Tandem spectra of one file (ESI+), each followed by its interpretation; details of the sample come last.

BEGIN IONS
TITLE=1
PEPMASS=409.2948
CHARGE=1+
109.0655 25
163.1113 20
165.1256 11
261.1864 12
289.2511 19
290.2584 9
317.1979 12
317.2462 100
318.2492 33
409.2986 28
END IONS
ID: Composition C24H41O5+; not identified further. tR 8.1 min.
Peak formulas, by exact mass: 109.0655 C7H9O+; 163.1113 C11H15O+; 261.1864 C17H25O2+; 289.2511 C20H33O+; 317.2462 C21H33O2+ (C3H8O3 lost); 409.2986 precursor

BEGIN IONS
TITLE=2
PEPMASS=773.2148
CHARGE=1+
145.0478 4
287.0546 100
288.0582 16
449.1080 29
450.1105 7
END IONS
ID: Composition C33H41O21+; not identified further. Likely class: Flavonoids. tR 2.9 min.
Peak formulas, by exact mass: 287.0546 C15H11O6+; 449.1080 C21H21O11+

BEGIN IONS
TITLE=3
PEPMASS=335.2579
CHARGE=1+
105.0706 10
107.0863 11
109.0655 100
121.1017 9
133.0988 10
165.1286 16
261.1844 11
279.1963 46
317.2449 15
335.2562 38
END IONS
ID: Tentative composition C21H35O3+. tR 7.6 min.
Peak formulas, by exact mass: 105.0706 C8H9+; 107.0863 C8H11+; 109.0655 C7H9O+; 121.1017 C9H13+; 261.1844 C17H25O2+ (C4H10O lost); 279.1963 C17H27O3+ (C4H8 lost); 335.2562 precursor

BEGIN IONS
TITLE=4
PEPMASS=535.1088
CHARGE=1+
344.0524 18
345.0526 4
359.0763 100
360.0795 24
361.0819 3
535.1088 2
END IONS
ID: Ion C24H23O14+, likely [M+H]+ of C24H22O14; structure open. tR 4.7 min.
Candidates for C24H22O14 [M+H]+, with the chance of each: COc1cc(-c2oc3cc4c(c(O)c3c(=O)c2OC)OCO4)ccc1OC1OC(C(=O)O)C(O)C(O)C1O 13%; not listed 87%
Peak formulas, by exact mass: 344.0524 C17H12O8+•; 359.0763 C18H15O8+; 535.1088 precursor

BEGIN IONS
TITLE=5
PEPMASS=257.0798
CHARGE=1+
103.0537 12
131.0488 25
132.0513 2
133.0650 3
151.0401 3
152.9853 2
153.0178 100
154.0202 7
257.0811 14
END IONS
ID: [M+H]+ of Pinocembrin (C15H12O4); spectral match. O=C1CC(c2ccccc2)Oc2cc(O)cc(O)c21 No standard was run, so an isomer is possible. Class: Phenylpropanoids and polyketides > Flavonoids. tR 5.7 min.
Peak formulas, by exact mass: 103.0537 C8H7+; 131.0488 C9H7O+; 151.0401 C8H7O3+; 153.0178 C7H5O4+; 257.0811 precursor

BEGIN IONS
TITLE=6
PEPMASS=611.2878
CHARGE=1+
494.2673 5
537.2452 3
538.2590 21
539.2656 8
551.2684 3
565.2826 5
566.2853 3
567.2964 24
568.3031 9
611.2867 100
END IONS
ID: Ion C35H39N4O6+, likely [M+H]+ of C35H38N4O6; structure open. tR 7.3 min.
Peak formulas, by exact mass: 538.2590 C34H36NO5+ (CH3N3O lost); 539.2656 C32H35N4O4+ (C3H4O2 lost); 551.2684 C33H35N4O4+ (C2H4O2 lost); 565.2826 C34H37N4O4+ (CH2O2 lost); 566.2853 C34H38N4O4+•; 567.2964 C34H39N4O4+ (CO2 lost); 611.2867 precursor

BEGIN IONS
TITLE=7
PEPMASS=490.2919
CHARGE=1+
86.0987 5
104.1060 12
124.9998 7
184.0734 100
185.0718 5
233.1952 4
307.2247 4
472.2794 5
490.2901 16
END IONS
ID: [M+H]+ of LPC 16:3, C24H44NO7P (rule-based lipid annotation). The chain is known only by its carbons and double bonds. tR 6.0 min.
Peak formulas, by exact mass: 104.1060 C5H14NO+; 124.9998 C2H6O4P+; 184.0734 C5H15NO4P+; 307.2247 C19H31O3+; 472.2794 C24H43NO6P+ (H2O lost); 490.2901 precursor

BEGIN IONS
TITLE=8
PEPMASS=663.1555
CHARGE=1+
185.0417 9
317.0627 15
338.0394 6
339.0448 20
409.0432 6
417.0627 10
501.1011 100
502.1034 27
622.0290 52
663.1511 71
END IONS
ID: [M+Na]+ of C28H32O17: Isorhamnetin-3,7-di-O-glucoside, COc1cc(-c2oc3cc(OC4OC(CO)C(O)C(O)C4O)cc(O)c3c(=O)c2OC2OC(CO)C(O)C(O)C2O)ccc1O, or an isomer much like it. Likely class: Flavonoids. tR 3.4 min.
Candidates for C28H32O17 [M+Na]+, with the chance of each: Isorhamnetin-3,7-di-O-glucoside, COc1cc(-c2oc3cc(OC4OC(CO)C(O)C(O)C4O)cc(O)c3c(=O)c2OC2OC(CO)C(O)C(O)C2O)ccc1O 10%; COc1ccc(-c2cc(=O)c3c(O)c(OC4OC(CO)C(O)C(O)C4O)c(O)c(OC4OC(CO)C(O)C(O)C4O)c3o2)cc1 5%; COc1cc(-c2oc3cc(O)cc(O)c3c(=O)c2OC2OC(CO)C(O)C(O)C2O)ccc1OC1OC(CO)C(O)C(O)C1O 4%; not listed 81%
Peak formulas, by exact mass: 185.0417 C6H10NaO5+; 317.0627 C14H14NaO7+; 417.0627 C14H18NaO13+; 501.1011 C22H22NaO12+; 663.1511 precursor

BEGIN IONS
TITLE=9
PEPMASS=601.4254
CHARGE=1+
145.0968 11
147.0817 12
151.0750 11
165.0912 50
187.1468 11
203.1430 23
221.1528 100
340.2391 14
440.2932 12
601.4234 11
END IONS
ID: Composition C40H57O4+; not identified further. Likely class: Prenol lipids. tR 9.1 min.
Peak formulas, by exact mass: 151.0750 C9H11O2+; 165.0912 C10H13O2+; 187.1468 C14H19+; 203.1430 C14H19O+; 221.1528 C14H21O2+; 340.2391 C23H32O2+•; 440.2932 C28H40O4+•; 601.4234 precursor

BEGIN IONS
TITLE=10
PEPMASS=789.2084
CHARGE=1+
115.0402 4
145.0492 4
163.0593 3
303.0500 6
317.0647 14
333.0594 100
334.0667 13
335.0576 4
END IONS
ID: Composition C33H41O22+; not identified further. Likely class: Flavonoids. tR 3.6 min.
Peak formulas, by exact mass: 303.0500 C15H11O7+; 317.0647 C16H13O7+; 333.0594 C16H13O8+; 334.0667 C16H14O8+•

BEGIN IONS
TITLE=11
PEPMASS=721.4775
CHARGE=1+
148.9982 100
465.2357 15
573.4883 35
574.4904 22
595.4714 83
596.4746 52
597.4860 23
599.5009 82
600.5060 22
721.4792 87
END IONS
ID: [M+Na]+ of C39H71O8P: CCC=CCC=CCC=CCCCCCCCC(=O)OC(COC(=O)CCCCCCCCCCCCCCC)COP(=O)(O)OCC, or an isomer much like it. Likely class: Glycerophospholipids. tR 9.9 min.
Candidates for C39H71O8P [M+Na]+, with the chance of each: CCC=CCC=CCC=CCCCCCCCC(=O)OC(COC(=O)CCCCCCCCCCCCCCC)COP(=O)(O)OCC 26%; CCCC=CCC=CCCCCCCCC(=O)OC(COC(=O)CCCCCCCC=CCCCCCCCC)COP(=O)(O)OCC 4%; CCC=CCC=CCC=CCCCCCCCCCC(=O)OC(COC(=O)CCCCCCCCCCCCC)COP(=O)(O)OCC 3%; not listed 67%
Peak formulas, by exact mass: 148.9982 C2H7NaO4P+; 465.2357 C23H39NaO6P+; 597.4860 C37H66NaO4+; 599.5009 C37H68NaO4+; 721.4792 precursor

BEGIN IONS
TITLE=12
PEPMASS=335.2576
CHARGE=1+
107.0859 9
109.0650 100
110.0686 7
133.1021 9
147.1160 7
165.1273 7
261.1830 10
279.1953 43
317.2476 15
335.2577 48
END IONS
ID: Tentative composition C21H35O3+. tR 8.5 min.
Peak formulas, by exact mass: 107.0859 C8H11+; 109.0650 C7H9O+; 133.1021 C10H13+; 147.1160 C11H15+; 165.1273 C11H17O+; 261.1830 C17H25O2+ (C4H10O lost); 279.1953 C17H27O3+ (C4H8 lost); 317.2476 C21H33O2+ (H2O lost); 335.2577 precursor

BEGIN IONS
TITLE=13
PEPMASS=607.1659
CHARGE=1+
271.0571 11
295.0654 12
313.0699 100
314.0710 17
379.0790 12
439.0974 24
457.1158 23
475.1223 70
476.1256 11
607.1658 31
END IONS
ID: Ion C28H31O15+, likely [M+H]+ of C28H30O15; structure open. tR 4.2 min.
Peak formulas, by exact mass: 295.0654 C10H15O10+; 313.0699 C17H13O6+; 379.0790 C21H15O7+; 475.1223 C23H23O11+; 607.1658 precursor

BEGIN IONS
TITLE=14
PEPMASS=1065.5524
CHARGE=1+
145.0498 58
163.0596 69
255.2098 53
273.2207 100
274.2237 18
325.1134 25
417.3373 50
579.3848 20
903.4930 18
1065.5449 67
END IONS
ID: Composition C51H85O23+; not identified further. Likely class: Steroids and steroid derivatives. tR 4.5 min.
Peak formulas, by exact mass: 145.0498 C6H9O4+; 163.0596 C6H11O5+; 255.2098 C19H27+; 273.2207 C19H29O+; 325.1134 C12H21O10+; 417.3373 C27H45O3+; 903.4930 C45H75O18+; 1065.5449 precursor

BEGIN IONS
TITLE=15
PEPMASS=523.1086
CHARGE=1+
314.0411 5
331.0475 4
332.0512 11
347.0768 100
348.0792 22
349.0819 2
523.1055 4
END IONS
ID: Ion C23H23O14+, likely [M+H]+ of C23H22O14; structure open. tR 4.2 min.
Candidates for C23H22O14 [M+H]+, with the chance of each: Spinatoside, COc1c(O)cc2oc(-c3ccc(OC4OC(C(=O)O)C(O)C(O)C4O)c(O)c3)c(OC)c(=O)c2c1O 10%; COc1c(O)cc2oc(-c3ccc(O)c(OC4OC(C(=O)O)C(O)C(O)C4O)c3)c(OC)c(=O)c2c1O 4%; not listed 86%
Peak formulas, by exact mass: 332.0512 C16H12O8+•; 347.0768 C17H15O8+; 523.1055 precursor

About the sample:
Source given for the study: food metagenome
Acquired on: maXis
Sample: method: C18 RP-UHPLC, Bruker maXis Impact Q-TOF, positive mode LC-MS/MS; extract: ethanol; material: food and beverage
Study: Global Foodomics dataset 3500
Repository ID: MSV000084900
